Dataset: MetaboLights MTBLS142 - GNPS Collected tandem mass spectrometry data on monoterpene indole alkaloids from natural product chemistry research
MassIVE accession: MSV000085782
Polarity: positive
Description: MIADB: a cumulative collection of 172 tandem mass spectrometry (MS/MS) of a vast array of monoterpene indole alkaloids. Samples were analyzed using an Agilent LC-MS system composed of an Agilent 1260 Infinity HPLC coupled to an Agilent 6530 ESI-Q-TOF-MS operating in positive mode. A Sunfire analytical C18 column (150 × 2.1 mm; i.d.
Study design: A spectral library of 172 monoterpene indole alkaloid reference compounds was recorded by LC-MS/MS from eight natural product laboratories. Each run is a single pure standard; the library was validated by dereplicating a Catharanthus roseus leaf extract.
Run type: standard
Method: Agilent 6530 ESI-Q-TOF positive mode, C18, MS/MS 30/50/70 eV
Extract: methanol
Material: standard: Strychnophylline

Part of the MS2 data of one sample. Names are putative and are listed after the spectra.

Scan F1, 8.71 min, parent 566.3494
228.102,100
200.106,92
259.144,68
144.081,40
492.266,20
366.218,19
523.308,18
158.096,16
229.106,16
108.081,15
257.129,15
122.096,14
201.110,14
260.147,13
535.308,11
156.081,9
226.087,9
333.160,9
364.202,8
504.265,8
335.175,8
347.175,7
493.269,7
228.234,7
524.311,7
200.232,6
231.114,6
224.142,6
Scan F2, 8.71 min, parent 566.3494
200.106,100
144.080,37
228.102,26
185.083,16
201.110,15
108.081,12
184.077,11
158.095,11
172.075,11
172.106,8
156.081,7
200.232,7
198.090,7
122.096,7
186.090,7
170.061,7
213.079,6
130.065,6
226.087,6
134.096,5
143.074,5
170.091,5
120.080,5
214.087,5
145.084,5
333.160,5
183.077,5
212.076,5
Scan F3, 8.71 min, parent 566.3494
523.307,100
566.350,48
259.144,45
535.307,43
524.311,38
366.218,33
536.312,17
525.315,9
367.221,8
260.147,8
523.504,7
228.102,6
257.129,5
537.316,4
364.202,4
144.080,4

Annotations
F1 (566.3494): Neutral formula C35H43N5O2 ([M+H]+); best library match Strychnophylline, SMILES C=CC1CN2CCC3(C(=O)Nc4c3ccc(O)c4C3CCCN3C)C2CC1CC1c2[nH]c3ccccc3c2CCN1C.
Annotated peaks: 535.308 C34H39N4O2+ (CH5N lost); 523.308 C33H39N4O2+ (C2H5N lost); 492.266 C32H34N3O2+ (C3H10N2 lost); 335.175 C21H23N2O2+; 259.144 C15H19N2O2+; 257.129 C15H17N2O2+; 228.234 C14H30NO+; 228.102 C14H14NO2+; 226.087 C14H12NO2+; 224.142 C16H18N+; 200.106 C13H14NO+; 158.096 C11H12N+; 156.081 C11H10N+; 144.081 C10H10N+; 122.096 C8H12N+; 108.081 C7H10N+
F2 (566.3494): [M+H]+, C35H43N5O2, C=CC1CN2CCC3(C(=O)Nc4c3ccc(O)c4C3CCCN3C)C2CC1CC1c2[nH]c3ccccc3c2CCN1C, Strychnophylline [level 2] Isomers are not excluded. Compound class: Alkaloids and derivatives > Harmala alkaloids.
Annotated peaks: 333.160 C21H21N2O2+; 228.102 C14H14NO2+; 226.087 C14H12NO2+; 214.087 C13H12NO2+; 200.106 C13H14NO+; 184.077 C12H10NO+; 172.075 C11H10NO+; 170.091 C7H12N3O2+; 170.061 C11H8NO+; 158.095 C11H12N+; 156.081 C11H10N+; 144.080 C10H10N+; 134.096 C9H12N+; 130.065 C9H8N+ indolylmethyl (quinolinium); 122.096 C8H12N+; 120.080 C8H10N+; 108.081 C7H10N+
F3 (566.3494): [M+H]+ of Strychnophylline (C35H43N5O2); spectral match. C1CN(C)C(CC2CC3N(CCC34C(=O)Nc3c4ccc(O)c3C3CCCN3C)CC2C=C)c2[nH]c3ccccc3c21.
Annotated peaks: 566.350 precursor; 535.307 C34H39N4O2+ (CH5N lost); 523.307 C33H39N4O2+ (C2H5N lost); 259.144 C15H19N2O2+; 257.129 C15H17N2O2+; 228.102 C14H14NO2+; 144.080 C10H10N+
